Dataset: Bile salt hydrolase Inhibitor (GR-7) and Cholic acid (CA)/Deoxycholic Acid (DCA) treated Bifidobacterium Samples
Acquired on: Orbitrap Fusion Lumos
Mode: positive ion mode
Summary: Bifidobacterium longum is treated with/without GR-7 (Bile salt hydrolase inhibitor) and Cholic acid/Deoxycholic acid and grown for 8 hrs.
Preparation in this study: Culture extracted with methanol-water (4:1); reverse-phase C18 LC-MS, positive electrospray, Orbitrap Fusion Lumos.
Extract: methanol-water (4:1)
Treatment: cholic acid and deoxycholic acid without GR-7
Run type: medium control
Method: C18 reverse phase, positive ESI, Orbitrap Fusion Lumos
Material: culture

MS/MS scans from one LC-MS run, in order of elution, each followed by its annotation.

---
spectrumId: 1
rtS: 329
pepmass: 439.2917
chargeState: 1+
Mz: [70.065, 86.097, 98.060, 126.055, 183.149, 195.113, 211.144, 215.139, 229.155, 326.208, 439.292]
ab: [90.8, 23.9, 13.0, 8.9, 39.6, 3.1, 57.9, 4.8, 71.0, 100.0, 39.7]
annotation: ["C4H8N+", "C5H12N+", "C5H8NO+", "C6H8NO2+", "C10H19N2O+", null, "C11H19N2O2+", "C10H19N2O3+", "C11H21N2O3+", "C16H28N3O4+", "precursor"]
-> Likely formula C22H38N4O5 ([M+H]+, ion C22H39N4O5+).
Ranked candidates for C22H38N4O5 [M+H]+: CC(C)CC(N)C(=O)N1CCCC1C(=O)N1CCCC1C(=O)NC(CC(C)C)C(=O)O (0.04); CCC(C)C(NC(=O)C1CCCN1C(=O)C1CCCN1C(=O)C(N)CC(C)C)C(=O)O (in silico) (0.04); CCC(C)C(N)C(=O)N1CCCC1C(=O)N1CCCC1C(=O)NC(C(=O)O)C(C)CC (in silico) (0.03); CCC(C)C(N)C(=O)N1CCCC1C(=O)N1CCCC1C(=O)NC(CC(C)C)C(=O)O (in silico) (0.03); not listed (0.86)

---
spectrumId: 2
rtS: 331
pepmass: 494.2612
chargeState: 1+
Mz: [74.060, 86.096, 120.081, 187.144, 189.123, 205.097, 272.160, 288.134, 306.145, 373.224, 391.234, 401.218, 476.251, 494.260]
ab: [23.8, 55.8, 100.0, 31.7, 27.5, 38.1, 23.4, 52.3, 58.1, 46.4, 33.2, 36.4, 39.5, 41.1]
annotation: ["C3H8NO+", "C5H12N+", "C8H10N+", "C9H19N2O2+", "C8H17N2O3+", "C11H13N2O2+", "C12H22N3O4+", "C15H18N3O3+", "C15H20N3O4+", "C20H29N4O3+", "C20H31N4O4+", "C21H29N4O4+ (loss of C2H7NO3)", "C23H34N5O6+ (loss of H2O)", "precursor"]
-> Likely formula C23H35N5O7 ([M+H]+, ion C23H36N5O7+). Class: Polypeptides.

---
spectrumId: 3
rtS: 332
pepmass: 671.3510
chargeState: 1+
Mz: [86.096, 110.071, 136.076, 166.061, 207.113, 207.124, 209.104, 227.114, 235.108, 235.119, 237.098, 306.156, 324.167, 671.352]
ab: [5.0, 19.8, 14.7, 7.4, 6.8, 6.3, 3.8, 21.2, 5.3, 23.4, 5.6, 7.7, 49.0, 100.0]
annotation: ["C5H12N+", "C5H8N3+", "C8H10NO+", "C7H8N3O2+", "C11H15N2O2+", "C10H15N4O+", "C9H13N4O2+", "C9H15N4O3+", "C12H15N2O3+", "C11H15N4O2+", "C10H13N4O3+", "C14H20N5O3+", "C14H22N5O4+", "precursor"]
-> Likely formula C32H46N8O8 ([M+H]+, ion C32H47N8O8+). Class: Polypeptides.
Ranked candidates for C32H46N8O8 [M+H]+: Tyr-Ala-Leu-Pro-His-Ala, CC(C)CC(NC(=O)C(C)NC(=O)C(N)Cc1ccc(O)cc1)C(=O)N1CCCC1C(=O)NC(Cc1cnc[nH]1)C(=O)NC(C)C(=O)O (0.49); not listed (0.51)

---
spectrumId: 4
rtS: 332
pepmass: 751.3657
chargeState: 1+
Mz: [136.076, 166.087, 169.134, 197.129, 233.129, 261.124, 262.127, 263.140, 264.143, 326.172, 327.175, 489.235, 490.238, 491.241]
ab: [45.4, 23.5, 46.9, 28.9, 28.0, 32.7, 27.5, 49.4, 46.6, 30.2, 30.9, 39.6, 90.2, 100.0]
annotation: ["C8H10NO+", "C9H12NO2+", "C9H17N2O+", "C10H17N2O2+", "C13H17N2O2+", "C14H17N2O3+", null, "C14H19N2O3+", null, "C15H24N3O5+", null, null, "C21H36N3O10+", null]
-> Likely formula C38H50N6O10 ([M+H]+, ion C38H51N6O10+). Class: Carboxylic acids and derivatives.
Ranked candidates for C38H50N6O10 [M+H]+: CC(C)C(NC(=O)C1CCCN1C(=O)C(N)Cc1ccc(O)cc1)C(=O)NC(CCC(=O)O)C(=O)N1CCCC1C(=O)NC(Cc1ccccc1)C(=O)O (0.49); CC(C)C(NC(=O)C(N)Cc1ccc(O)cc1)C(=O)N1CCCC1C(=O)NC(CCC(=O)O)C(=O)N1CCCC1C(=O)NC(Cc1ccccc1)C(=O)O (0.03); not listed (0.48)

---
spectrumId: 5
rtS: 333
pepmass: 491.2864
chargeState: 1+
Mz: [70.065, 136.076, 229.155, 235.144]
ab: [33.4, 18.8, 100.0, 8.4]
annotation: ["C4H8N+", "C8H10NO+", "C11H21N2O3+", "C13H19N2O2+"]
-> The ion is C25H39N4O6+.

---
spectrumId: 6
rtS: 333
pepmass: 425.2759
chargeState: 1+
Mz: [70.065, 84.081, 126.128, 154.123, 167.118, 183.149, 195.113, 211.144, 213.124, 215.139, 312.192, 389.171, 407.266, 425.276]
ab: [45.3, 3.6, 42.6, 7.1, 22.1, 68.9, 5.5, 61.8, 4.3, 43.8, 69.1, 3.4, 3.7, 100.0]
annotation: ["C4H8N+", "C5H10N+", "C8H16N+", "C9H16NO+", "C9H15N2O+", "C10H19N2O+", "C10H15N2O2+", "C11H19N2O2+", "C10H17N2O3+", "C10H19N2O3+", "C15H26N3O4+", null, "C21H35N4O4+ (loss of H2O)", "precursor"]
-> Likely formula C21H36N4O5 ([M+H]+, ion C21H37N4O5+). Class: Polypeptides.

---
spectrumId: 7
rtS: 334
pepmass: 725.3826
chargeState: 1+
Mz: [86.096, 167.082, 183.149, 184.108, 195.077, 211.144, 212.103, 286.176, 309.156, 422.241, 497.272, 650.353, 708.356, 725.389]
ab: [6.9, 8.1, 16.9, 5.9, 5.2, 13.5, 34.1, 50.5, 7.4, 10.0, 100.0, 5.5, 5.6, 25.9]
annotation: ["C5H12N+", "C8H11N2O2+", "C10H19N2O+", "C8H14N3O2+", "C9H11N2O3+", "C11H19N2O2+", "C9H14N3O3+", null, null, null, "C22H37N6O7+", null, "C32H50N7O11+ (loss of NH3)", "precursor"]
-> Likely formula C32H52N8O11 ([M+H]+, ion C32H53N8O11+). Class: Polypeptides.

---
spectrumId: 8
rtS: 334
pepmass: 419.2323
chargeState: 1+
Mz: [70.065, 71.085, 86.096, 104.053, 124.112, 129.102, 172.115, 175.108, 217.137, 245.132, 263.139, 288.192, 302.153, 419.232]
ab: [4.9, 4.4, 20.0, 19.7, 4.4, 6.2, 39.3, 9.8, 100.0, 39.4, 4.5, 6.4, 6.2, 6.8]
annotation: ["C4H8N+", "C5H11+", "C5H12N+", "C4H10NS+", "C8H14N+", "C6H13N2O+", "C9H18NS+", "C7H15N2O3+", "C10H21N2OS+", "C11H21N2O2S+", null, "C13H26N3O4+", "C13H24N3O3S+", "precursor"]
-> Likely formula C18H34N4O5S ([M+H]+, ion C18H35N4O5S+). Class: Polypeptides.
Ranked candidates for C18H34N4O5S [M+H]+: CSCCC(N)C(=O)NC(CC(C)C)C(=O)NCC(=O)NC(C(=O)O)C(C)C (in silico) (0.07); CCC(C)C(NC(=O)C(N)CCSC)C(=O)NCC(=O)NC(C(=O)O)C(C)C (in silico) (0.05); not listed (0.88)

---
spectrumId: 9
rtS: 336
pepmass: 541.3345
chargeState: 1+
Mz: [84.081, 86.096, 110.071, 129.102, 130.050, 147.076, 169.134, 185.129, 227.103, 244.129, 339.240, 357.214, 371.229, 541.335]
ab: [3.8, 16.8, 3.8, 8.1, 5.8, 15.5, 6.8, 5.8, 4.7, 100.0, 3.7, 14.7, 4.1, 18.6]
annotation: [null, "C5H12N+", null, "C6H13N2O+", "C5H8NO3+", "C5H11N2O3+", "C9H17N2O+", "C9H17N2O2+", null, "C10H18N3O4+", null, "C16H29N4O5+", "C17H31N4O5+", "precursor"]
-> Likely formula C25H44N6O7 ([M+H]+, ion C25H45N6O7+).

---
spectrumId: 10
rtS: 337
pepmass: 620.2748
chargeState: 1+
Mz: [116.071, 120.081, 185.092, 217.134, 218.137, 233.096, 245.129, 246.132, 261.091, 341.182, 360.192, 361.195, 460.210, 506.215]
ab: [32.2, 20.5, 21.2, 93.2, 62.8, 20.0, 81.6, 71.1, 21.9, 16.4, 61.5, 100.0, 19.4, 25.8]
annotation: ["C5H10NO2+", "C8H10N+", "C8H13N2O3+", "C13H17N2O+", null, null, "C14H17N2O2+", null, null, "C15H25N4O5+", "C19H26N3O4+", null, null, "C27H30N4O6+•"]
-> Likely formula C29H41N5O8S ([M+H]+, ion C29H42N5O8S+).
Ranked candidates for C29H41N5O8S [M+H]+: CSCCC(NC(=O)C(N)CCC(=O)O)C(=O)N1CCCC1C(=O)NC(Cc1ccccc1)C(=O)N1CCCC1C(=O)O (in silico) (0.22); not listed (0.78)

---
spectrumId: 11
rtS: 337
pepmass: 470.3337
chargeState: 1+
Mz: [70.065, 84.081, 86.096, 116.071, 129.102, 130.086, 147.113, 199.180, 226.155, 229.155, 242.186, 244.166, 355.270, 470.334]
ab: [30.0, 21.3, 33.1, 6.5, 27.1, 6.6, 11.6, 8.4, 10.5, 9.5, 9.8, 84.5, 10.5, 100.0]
annotation: ["C4H8N+", "C5H10N+", "C5H12N+", "C5H10NO2+", "C6H13N2O+", "C6H12NO2+", "C6H15N2O2+", "C11H23N2O+", "C11H20N3O2+", "C11H21N2O3+", "C12H24N3O2+", "C11H22N3O3+", "C18H35N4O3+", "precursor"]
-> Likely formula C23H43N5O5 ([M+H]+, ion C23H44N5O5+). Class: Polypeptides.

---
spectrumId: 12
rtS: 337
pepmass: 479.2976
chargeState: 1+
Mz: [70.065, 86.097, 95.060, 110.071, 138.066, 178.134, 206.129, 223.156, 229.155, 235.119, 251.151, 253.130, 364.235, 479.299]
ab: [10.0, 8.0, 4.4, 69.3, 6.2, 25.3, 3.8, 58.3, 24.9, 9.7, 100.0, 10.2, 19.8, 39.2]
annotation: ["C4H8N+", "C5H12N+", "C5H7N2+", "C5H8N3+", "C6H8N3O+", "C10H16N3+", null, "C11H19N4O+", "C11H21N2O3+", "C11H15N4O2+", "C12H19N4O2+", "C11H17N4O3+", null, "precursor"]
-> Likely formula C23H38N6O5 ([M+H]+, ion C23H39N6O5+). Class: Polypeptides.
Ranked candidates for C23H38N6O5 [M+H]+: CC(C)CC(NC(=O)C(N)Cc1cnc[nH]1)C(=O)NC(CC(C)C)C(=O)N1CCCC1C(=O)O (in silico) (0.08); CC(C)CC(N)C(=O)NC(Cc1cnc[nH]1)C(=O)NC(CC(C)C)C(=O)N1CCCC1C(=O)O (in silico) (0.05); not listed (0.87)

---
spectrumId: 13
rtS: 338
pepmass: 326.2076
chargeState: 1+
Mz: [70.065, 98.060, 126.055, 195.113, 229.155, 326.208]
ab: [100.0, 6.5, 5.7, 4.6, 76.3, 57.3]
annotation: ["C4H8N+", "C5H8NO+", "C6H8NO2+", "C10H15N2O2+", "C11H21N2O3+ (loss of C5H7NO)", "precursor"]
-> The ion is C16H28N3O4+. Class: Polypeptides.

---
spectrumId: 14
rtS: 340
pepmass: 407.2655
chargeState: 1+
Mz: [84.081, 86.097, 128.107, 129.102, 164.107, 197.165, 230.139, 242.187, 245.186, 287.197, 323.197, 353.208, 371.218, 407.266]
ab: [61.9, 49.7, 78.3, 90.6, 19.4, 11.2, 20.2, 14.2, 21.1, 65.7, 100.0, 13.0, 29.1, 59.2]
annotation: ["C5H10N+", "C5H12N+", "C7H14NO+", "C6H13N2O+", "C10H14NO+", "C11H21N2O+", "C11H20NO4+", "C12H24N3O2+", "C12H25N2O3+", "C14H27N2O4+", "C17H27N2O4+ (loss of C4H8N2)", null, null, "precursor"]
-> Formula only (level 4): C21H34N4O4, [M+H]+.

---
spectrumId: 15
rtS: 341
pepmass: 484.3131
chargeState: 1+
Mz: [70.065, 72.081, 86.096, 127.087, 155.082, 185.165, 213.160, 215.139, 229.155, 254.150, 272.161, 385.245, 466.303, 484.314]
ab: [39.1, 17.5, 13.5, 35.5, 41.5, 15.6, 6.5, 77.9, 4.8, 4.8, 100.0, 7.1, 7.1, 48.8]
annotation: ["C4H8N+", "C4H10N+", "C5H12N+", "C6H11N2O+", "C7H11N2O2+", "C10H21N2O+", "C11H21N2O2+", "C10H19N2O3+", "C11H21N2O3+", "C12H20N3O3+", "C12H22N3O4+", "C18H33N4O5+ (loss of C5H9NO)", "C23H40N5O5+ (loss of H2O)", "precursor"]
-> Likely formula C23H41N5O6 ([M+H]+, ion C23H42N5O6+). Class: Polypeptides.
Ranked candidates for C23H41N5O6 [M+H]+: CC(C)CC(NC(=O)C(N)C(C)C)C(=O)NCC(=O)N1CCCC1C(=O)NC(C(=O)O)C(C)C (0.47); CCC(C)C(NC(=O)C(N)C(C)C)C(=O)NCC(=O)N1CCCC1C(=O)NC(C(=O)O)C(C)C (in silico) (0.04); CCC(C)C(N)C(=O)NC(C(=O)NCC(=O)N1CCCC1C(=O)NC(C(=O)O)C(C)C)C(C)C (in silico) (0.04); not listed (0.45)

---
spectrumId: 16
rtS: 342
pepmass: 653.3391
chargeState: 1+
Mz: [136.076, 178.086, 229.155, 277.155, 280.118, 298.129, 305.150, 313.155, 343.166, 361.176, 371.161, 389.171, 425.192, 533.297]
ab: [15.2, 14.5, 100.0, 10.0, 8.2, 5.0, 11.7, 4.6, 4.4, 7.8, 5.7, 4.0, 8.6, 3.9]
annotation: ["C8H10NO+", "C10H12NO2+", "C11H21N2O3+", "C15H21N2O3+", "C14H18NO5+", "C14H20NO6+", "C16H21N2O4+", "C18H21N2O3+", "C19H23N2O4+", "C19H25N2O5+", "C20H23N2O5+", null, "C20H29N2O8+", null]
-> Likely formula C31H48N4O11 ([M+H]+, ion C31H49N4O11+). Class: Carboxylic acids and derivatives.
Ranked candidates for C31H48N4O11 [M+H]+: CCC(C)C(NC(=O)C1CCCN1C(=O)C(NC(=O)C(Cc1ccc(O)cc1)NCC(=O)C(O)C(O)C(O)CO)C(C)C)C(=O)O (in silico) (0.05); CC(C)CC(NC(=O)C1CCCN1C(=O)C(NC(=O)C(Cc1ccc(O)cc1)NCC(=O)C(O)C(O)C(O)CO)C(C)C)C(=O)O (in silico) (0.05); not listed (0.90)

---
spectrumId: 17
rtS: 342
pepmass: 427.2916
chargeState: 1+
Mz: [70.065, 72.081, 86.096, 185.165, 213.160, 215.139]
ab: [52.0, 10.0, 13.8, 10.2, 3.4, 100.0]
annotation: ["C4H8N+", "C4H10N+", "C5H12N+", "C10H21N2O+", null, "C10H19N2O3+"]
-> Likely formula C21H38N4O5 ([M+H]+, ion C21H39N4O5+). Class: Polypeptides.
Ranked candidates for C21H38N4O5 [M+H]+: CC(C)CC(NC(=O)C(N)C(C)C)C(=O)N1CCCC1C(=O)NC(C(=O)O)C(C)C (0.15); CCC(C)C(NC(=O)C(N)C(C)C)C(=O)N1CCCC1C(=O)NC(C(=O)O)C(C)C (in silico) (0.07); not listed (0.78)

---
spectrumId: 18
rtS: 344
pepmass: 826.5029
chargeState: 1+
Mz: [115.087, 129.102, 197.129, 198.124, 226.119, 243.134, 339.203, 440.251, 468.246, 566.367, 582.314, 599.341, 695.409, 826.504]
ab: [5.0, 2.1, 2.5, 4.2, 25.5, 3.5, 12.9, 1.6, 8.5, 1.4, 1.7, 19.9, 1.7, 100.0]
annotation: ["C5H11N2O+", "C6H13N2O+", "C10H17N2O2+", "C9H16N3O2+", "C10H16N3O3+", "C11H19N2O4+", null, null, "C21H34N5O7+", null, "C27H44N5O9+", null, null, "precursor"]
-> Likely formula C38H67N9O11 ([M+H]+, ion C38H68N9O11+).

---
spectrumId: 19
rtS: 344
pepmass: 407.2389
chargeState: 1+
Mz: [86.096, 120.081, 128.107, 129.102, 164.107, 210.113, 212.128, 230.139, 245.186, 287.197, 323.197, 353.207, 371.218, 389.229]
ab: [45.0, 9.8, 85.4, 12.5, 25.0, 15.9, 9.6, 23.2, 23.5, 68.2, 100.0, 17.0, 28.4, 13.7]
annotation: ["C5H12N+", "C8H10N+", "C7H14NO+", "C6H13N2O+", "C10H14NO+", "C11H16NO3+", "C11H18NO3+", "C11H20NO4+", "C12H25N2O3+", "C14H27N2O4+", "C17H27N2O4+ (loss of CH8O4)", "C18H29N2O5+ (loss of 3 H2O)", "C18H31N2O6+ (loss of 2 H2O)", "C18H33N2O7+ (loss of H2O)"]
-> Likely formula C18H34N2O8 ([M+H]+, ion C18H35N2O8+).

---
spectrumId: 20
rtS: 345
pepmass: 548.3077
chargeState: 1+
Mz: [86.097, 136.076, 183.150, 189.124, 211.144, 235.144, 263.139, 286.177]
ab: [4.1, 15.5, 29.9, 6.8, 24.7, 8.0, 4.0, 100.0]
annotation: ["C5H12N+", "C8H10NO+", "C10H19N2O+", "C8H17N2O3+", "C11H19N2O2+", "C13H19N2O2+", null, "C13H24N3O4+"]
-> The ion is C27H42N5O7+. Class: Polypeptides.
